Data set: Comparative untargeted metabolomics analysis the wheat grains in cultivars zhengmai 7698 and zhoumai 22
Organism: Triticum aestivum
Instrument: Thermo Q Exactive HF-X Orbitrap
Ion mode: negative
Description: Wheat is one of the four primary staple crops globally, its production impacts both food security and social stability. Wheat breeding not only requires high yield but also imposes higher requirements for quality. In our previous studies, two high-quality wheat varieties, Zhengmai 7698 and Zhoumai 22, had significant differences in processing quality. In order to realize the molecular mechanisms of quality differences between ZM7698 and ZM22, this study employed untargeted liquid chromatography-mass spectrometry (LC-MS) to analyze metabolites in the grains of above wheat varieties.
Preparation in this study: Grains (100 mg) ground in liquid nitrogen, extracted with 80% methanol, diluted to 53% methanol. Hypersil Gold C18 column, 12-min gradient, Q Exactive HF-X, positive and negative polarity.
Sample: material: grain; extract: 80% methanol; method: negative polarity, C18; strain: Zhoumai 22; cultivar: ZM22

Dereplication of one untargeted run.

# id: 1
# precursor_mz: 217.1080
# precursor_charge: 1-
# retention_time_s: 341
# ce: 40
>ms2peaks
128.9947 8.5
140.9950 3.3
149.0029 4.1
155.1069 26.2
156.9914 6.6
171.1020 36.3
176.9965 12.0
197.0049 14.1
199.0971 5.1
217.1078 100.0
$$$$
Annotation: Ion formula C10H17O5-; adduct and structure open.
Fragment ions: m/z 155.1069 C9H15O2- (loss of CH2O3) | m/z 171.1020 C9H15O3- (loss of CH2O2) | m/z 199.0971 C10H15O4- (loss of H2O) | m/z 217.1078 C10H17O5- precursor

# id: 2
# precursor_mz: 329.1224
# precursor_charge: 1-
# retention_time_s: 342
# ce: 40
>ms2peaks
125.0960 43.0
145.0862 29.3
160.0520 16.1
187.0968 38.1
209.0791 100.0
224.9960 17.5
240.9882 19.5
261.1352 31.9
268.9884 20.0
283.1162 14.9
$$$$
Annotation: Ion formula C13H22NaO8-; adduct and structure open. This ion alone may not settle the call.
Fragment ions: m/z 125.0960 C8H13O- | m/z 145.0862 C7H13O3- | m/z 160.0520 C10H8O2-• | m/z 187.0968 C9H15O4- | m/z 209.0791 C9H14NaO4-

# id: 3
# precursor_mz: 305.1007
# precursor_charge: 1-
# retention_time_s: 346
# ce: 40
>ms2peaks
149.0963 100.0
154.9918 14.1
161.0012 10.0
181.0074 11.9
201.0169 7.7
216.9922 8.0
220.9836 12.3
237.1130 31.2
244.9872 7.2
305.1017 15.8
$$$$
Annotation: Likely formula C13H18O4 ([M-H+HCOONa]-, ion C14H18NaO6-). This ion alone may not settle the call.
Fragment ions: m/z 149.0963 C10H13O- | m/z 305.1017 C14H18NaO6- precursor

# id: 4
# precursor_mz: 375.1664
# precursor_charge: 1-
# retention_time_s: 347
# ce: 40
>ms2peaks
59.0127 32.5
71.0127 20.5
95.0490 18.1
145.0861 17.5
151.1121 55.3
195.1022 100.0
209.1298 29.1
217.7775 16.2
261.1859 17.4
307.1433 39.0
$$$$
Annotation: Ion formula C17H27O9-; adduct and structure open.
Fragment ions: m/z 59.0127 C2H3O2- | m/z 71.0127 C3H3O2- | m/z 95.0490 C6H7O- | m/z 145.0861 C7H13O3- | m/z 151.1121 C10H15O- | m/z 195.1022 C11H15O3-

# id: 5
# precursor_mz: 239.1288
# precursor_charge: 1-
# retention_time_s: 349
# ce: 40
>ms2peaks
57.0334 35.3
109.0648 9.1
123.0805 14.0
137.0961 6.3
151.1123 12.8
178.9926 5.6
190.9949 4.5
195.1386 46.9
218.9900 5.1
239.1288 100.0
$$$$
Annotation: Likely formula C13H20O4 ([M-H]-, ion C13H19O4-).
Fragment ions: m/z 57.0334 C3H5O- | m/z 109.0648 C7H9O- | m/z 123.0805 C8H11O- | m/z 137.0961 C9H13O- | m/z 151.1123 C10H15O- (loss of C3H4O3) | m/z 195.1386 C12H19O2- (loss of CO2) | m/z 239.1288 C13H19O4- precursor

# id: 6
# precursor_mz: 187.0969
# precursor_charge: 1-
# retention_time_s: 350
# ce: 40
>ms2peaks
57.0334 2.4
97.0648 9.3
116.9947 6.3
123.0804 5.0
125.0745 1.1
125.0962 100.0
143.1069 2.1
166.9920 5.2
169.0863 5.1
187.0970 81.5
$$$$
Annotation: Azelaic acid, O=C(O)CCCCCCCC(=O)O; C9H16O4, [M-H]-. No standard was run. Class: Fatty Acyls.
Fragment ions: m/z 97.0648 C6H9O- (loss of C3H6O3) | m/z 123.0804 C8H11O- (loss of CH2O2 + H2O) | m/z 125.0962 C8H13O- (loss of CH2O3) | m/z 169.0863 C9H13O3- (loss of H2O) | m/z 187.0970 C9H15O4- precursor
Possible structures for C9H16O4 [M-H]- (probability): Azelaic acid, O=C(O)CCCCCCCC(=O)O (0.91) | something else (0.09)

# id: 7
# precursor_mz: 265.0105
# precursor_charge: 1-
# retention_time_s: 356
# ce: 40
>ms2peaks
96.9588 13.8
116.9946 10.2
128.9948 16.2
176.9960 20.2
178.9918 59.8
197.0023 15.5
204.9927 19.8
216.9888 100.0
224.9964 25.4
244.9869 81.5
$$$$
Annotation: Ion formula C8H4F7O2-; adduct and structure open. This ion alone may not settle the call.
Fragment ions: m/z 116.9946 C5F3- | m/z 216.9888 C7F7- (loss of CH4O2)

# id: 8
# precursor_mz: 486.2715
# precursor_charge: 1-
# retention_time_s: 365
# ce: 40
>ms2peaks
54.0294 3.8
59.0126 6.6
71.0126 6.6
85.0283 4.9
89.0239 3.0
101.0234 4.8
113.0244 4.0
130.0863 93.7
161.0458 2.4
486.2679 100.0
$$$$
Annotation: Likely formula C24H41NO9 ([M-H]-, ion C24H40NO9-). Class: Carboxylic acids and derivatives.
Fragment ions: m/z 59.0126 C2H3O2- | m/z 71.0126 C3H3O2- | m/z 85.0283 C4H5O2- | m/z 101.0234 C4H5O3- | m/z 113.0244 C5H5O3- | m/z 130.0863 C6H12NO2- | m/z 486.2679 C24H40NO9- precursor
